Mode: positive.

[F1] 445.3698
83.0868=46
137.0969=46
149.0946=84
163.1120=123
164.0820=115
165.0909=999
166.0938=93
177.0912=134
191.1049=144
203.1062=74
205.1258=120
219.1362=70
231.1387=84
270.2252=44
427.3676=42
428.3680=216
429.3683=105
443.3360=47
Ion formula C29H49O3+; adduct and structure open. Likely class: Prenol lipids. Retention time: 538 s.
Annotated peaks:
83.0868 = C6H11+
137.0969 = C9H13O+
163.1120 = C11H15O+
165.0909 = C10H13O2+
177.0912 = C11H13O2+
203.1062 = C13H15O2+
231.1387 = C15H19O2+
Possible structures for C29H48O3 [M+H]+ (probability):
Cc1c(C)c2c(c(C)c1O)CC(=O)C(C)(CCCC(C)CCCC(C)CCCC(C)C)O2 (0.07)
Cc1c(C)c2c(c(C)c1O)CCC(C)(CCCC(C)CCCC(C)CCCC(C)C=O)O2 (in silico) (0.05)
not listed (0.88)

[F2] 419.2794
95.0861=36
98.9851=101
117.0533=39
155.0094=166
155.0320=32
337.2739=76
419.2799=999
No confident match or formula. Retention time: 495 s.

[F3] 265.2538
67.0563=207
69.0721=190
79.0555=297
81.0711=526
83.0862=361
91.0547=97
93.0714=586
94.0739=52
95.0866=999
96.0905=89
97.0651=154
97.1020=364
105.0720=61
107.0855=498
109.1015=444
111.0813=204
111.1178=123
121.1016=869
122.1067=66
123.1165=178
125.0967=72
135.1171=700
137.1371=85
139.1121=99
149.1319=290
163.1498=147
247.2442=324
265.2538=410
Ion formula C18H33O+; adduct and structure open. Retention time: 486 s.
Annotated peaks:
79.0555 = C6H7+
81.0711 = C6H9+
83.0862 = C6H11+
91.0547 = C7H7+
93.0714 = C7H9+
95.0866 = C7H11+
97.0651 = C6H9O+
97.1020 = C7H13+
107.0855 = C8H11+
109.1015 = C8H13+
111.0813 = C7H11O+
111.1178 = C8H15+
121.1016 = C9H13+
123.1165 = C9H15+
125.0967 = C8H13O+
135.1171 = C10H15+
139.1121 = C9H15O+
149.1319 = C11H17+
163.1498 = C12H19+
247.2442 = C18H31+ loss of H2O
265.2538 = C18H33O+ precursor

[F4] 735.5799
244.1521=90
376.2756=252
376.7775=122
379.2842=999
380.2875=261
Ion formula C42H80NaO8+; adduct and structure open. Likely class: Glycerolipids. Retention time: 480 s.

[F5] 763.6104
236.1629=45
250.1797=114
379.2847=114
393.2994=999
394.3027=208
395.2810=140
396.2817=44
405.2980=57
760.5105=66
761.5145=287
Unknown. Retention time: 508 s.

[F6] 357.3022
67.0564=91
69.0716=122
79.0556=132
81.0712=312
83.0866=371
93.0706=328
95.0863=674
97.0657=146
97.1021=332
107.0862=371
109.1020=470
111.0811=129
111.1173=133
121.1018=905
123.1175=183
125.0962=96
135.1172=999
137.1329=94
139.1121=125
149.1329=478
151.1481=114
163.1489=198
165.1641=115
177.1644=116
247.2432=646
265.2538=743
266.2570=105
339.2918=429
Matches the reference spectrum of MG 18:1: C21H40O4, ion [M+H]+. The chain is known only by its carbons and double bonds. (monoacylglycerol). Retention time: 486 s.
Annotated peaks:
81.0712 = C6H9+
83.0866 = C6H11+
93.0706 = C7H9+
95.0863 = C7H11+
97.0657 = C6H9O+
97.1021 = C7H13+
107.0862 = C8H11+
109.1020 = C8H13+
111.0811 = C7H11O+
111.1173 = C8H15+
121.1018 = C9H13+
123.1175 = C9H15+
125.0962 = C8H13O+
135.1172 = C10H15+
137.1329 = C10H17+
139.1121 = C9H15O+
149.1329 = C11H17+
151.1481 = C11H19+
163.1489 = C12H19+
165.1641 = C12H21+
177.1644 = C13H21+
247.2432 = C18H31+
265.2538 = C18H33O+ loss of C3H8O3
339.2918 = C21H39O3+ loss of H2O

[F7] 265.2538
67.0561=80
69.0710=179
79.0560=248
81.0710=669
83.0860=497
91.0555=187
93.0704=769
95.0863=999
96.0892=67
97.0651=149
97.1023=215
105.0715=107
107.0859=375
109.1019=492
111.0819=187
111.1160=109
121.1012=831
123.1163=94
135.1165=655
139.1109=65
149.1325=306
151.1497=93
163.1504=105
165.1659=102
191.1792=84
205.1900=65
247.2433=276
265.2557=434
Ion formula C18H33O+; adduct and structure open. Retention time: 488 s.
Annotated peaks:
69.0710 = C5H9+
81.0710 = C6H9+
83.0860 = C6H11+
91.0555 = C7H7+
93.0704 = C7H9+
95.0863 = C7H11+
97.0651 = C6H9O+
97.1023 = C7H13+
105.0715 = C8H9+
107.0859 = C8H11+
109.1019 = C8H13+
111.0819 = C7H11O+
111.1160 = C8H15+
121.1012 = C9H13+
123.1163 = C9H15+
135.1165 = C10H15+
139.1109 = C9H15O+
149.1325 = C11H17+
151.1497 = C11H19+
191.1792 = C14H23+ loss of C4H10O
247.2433 = C18H31+ loss of H2O
265.2557 = C18H33O+ precursor

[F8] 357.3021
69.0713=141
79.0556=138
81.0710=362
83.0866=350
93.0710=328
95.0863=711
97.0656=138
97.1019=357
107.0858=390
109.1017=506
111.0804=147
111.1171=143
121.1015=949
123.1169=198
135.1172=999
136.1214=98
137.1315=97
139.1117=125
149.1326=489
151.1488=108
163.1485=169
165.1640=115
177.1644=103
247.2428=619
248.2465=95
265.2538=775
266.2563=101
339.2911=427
MG 18:1, C21H40O4, [M+H]+ (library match). Retention time: 487 s.
Annotated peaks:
81.0710 = C6H9+
83.0866 = C6H11+
93.0710 = C7H9+
95.0863 = C7H11+
97.0656 = C6H9O+
97.1019 = C7H13+
107.0858 = C8H11+
109.1017 = C8H13+
111.0804 = C7H11O+
111.1171 = C8H15+
121.1015 = C9H13+
123.1169 = C9H15+
135.1172 = C10H15+
137.1315 = C10H17+
139.1117 = C9H15O+
149.1326 = C11H17+
151.1488 = C11H19+
163.1485 = C12H19+
165.1640 = C12H21+
177.1644 = C13H21+
247.2428 = C18H31+
265.2538 = C18H33O+ loss of C3H8O3
339.2911 = C21H39O3+ loss of H2O

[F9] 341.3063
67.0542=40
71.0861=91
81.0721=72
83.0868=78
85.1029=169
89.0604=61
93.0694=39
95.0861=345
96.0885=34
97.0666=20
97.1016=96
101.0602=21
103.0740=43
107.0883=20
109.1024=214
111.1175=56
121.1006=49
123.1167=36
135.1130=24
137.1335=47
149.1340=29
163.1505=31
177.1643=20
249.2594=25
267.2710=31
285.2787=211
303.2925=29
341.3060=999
Ion formula C21H41O3+; adduct and structure open. Likely class: Glycerolipids. Retention time: 512 s.
Annotated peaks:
67.0542 = C5H7+
71.0861 = C5H11+
83.0868 = C6H11+
85.1029 = C6H13+
93.0694 = C7H9+
95.0861 = C7H11+
97.1016 = C7H13+
101.0602 = C5H9O2+
109.1024 = C8H13+
111.1175 = C8H15+
121.1006 = C9H13+
123.1167 = C9H15+
137.1335 = C10H17+
149.1340 = C11H17+
177.1643 = C13H21+
249.2594 = C18H33+ loss of C3H8O3
267.2710 = C18H35O+ loss of C3H6O2
285.2787 = C18H37O2+ loss of C3H4O
303.2925 = C18H39O3+ loss of C3H2
341.3060 = C21H41O3+ precursor

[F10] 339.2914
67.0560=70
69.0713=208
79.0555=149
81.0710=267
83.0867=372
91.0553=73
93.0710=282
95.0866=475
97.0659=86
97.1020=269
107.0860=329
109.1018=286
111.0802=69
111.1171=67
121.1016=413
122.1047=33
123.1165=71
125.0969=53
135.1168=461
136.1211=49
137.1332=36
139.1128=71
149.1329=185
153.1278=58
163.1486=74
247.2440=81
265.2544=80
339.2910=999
Ion formula C21H39O3+; adduct and structure open. Retention time: 481 s.
Annotated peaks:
69.0713 = C5H9+
79.0555 = C6H7+
81.0710 = C6H9+
83.0867 = C6H11+
91.0553 = C7H7+
93.0710 = C7H9+
95.0866 = C7H11+
97.0659 = C6H9O+
97.1020 = C7H13+
107.0860 = C8H11+
109.1018 = C8H13+
111.0802 = C7H11O+
111.1171 = C8H15+
121.1016 = C9H13+
123.1165 = C9H15+
125.0969 = C8H13O+
135.1168 = C10H15+
137.1332 = C10H17+
139.1128 = C9H15O+
149.1329 = C11H17+
153.1278 = C10H17O+
163.1486 = C12H19+
247.2440 = C18H31+ loss of C3H8O3
265.2544 = C18H33O+ loss of C3H6O2
339.2910 = C21H39O3+ precursor

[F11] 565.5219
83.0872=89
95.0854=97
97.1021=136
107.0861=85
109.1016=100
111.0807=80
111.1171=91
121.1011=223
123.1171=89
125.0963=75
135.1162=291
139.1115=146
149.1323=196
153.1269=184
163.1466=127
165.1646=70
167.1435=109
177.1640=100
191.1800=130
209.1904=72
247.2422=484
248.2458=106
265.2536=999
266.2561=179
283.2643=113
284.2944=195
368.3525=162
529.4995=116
Ion formula C36H69O4+; adduct and structure open. Likely class: Fatty Acyls. Retention time: 514 s.
Annotated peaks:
83.0872 = C6H11+
95.0854 = C7H11+
97.1021 = C7H13+
107.0861 = C8H11+
109.1016 = C8H13+
111.0807 = C7H11O+
111.1171 = C8H15+
121.1011 = C9H13+
123.1171 = C9H15+
125.0963 = C8H13O+
135.1162 = C10H15+
139.1115 = C9H15O+
149.1323 = C11H17+
153.1269 = C10H17O+
165.1646 = C12H21+
167.1435 = C11H19O+
177.1640 = C13H21+
191.1800 = C14H23+
209.1904 = C14H25O+
247.2422 = C18H31+
265.2536 = C18H33O+
283.2643 = C18H35O2+
529.4995 = C36H65O2+ loss of 2 H2O

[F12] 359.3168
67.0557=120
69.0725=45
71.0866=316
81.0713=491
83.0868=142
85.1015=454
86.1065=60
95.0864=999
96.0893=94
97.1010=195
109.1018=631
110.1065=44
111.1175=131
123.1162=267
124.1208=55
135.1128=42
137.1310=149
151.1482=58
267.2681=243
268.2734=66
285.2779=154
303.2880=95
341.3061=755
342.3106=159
MG 18:0, C21H42O4, [M+H]+ (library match). Retention time: 516 s.
Annotated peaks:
67.0557 = C5H7+
71.0866 = C5H11+
81.0713 = C6H9+
83.0868 = C6H11+
85.1015 = C6H13+
95.0864 = C7H11+
97.1010 = C7H13+
109.1018 = C8H13+
111.1175 = C8H15+
123.1162 = C9H15+
151.1482 = C11H19+
267.2681 = C18H35O+ loss of C3H8O3
285.2779 = C18H37O2+ loss of C3H6O2
341.3061 = C21H41O3+ loss of H2O

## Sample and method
Sample origin: Mus musculus
Acquired on: impact
Study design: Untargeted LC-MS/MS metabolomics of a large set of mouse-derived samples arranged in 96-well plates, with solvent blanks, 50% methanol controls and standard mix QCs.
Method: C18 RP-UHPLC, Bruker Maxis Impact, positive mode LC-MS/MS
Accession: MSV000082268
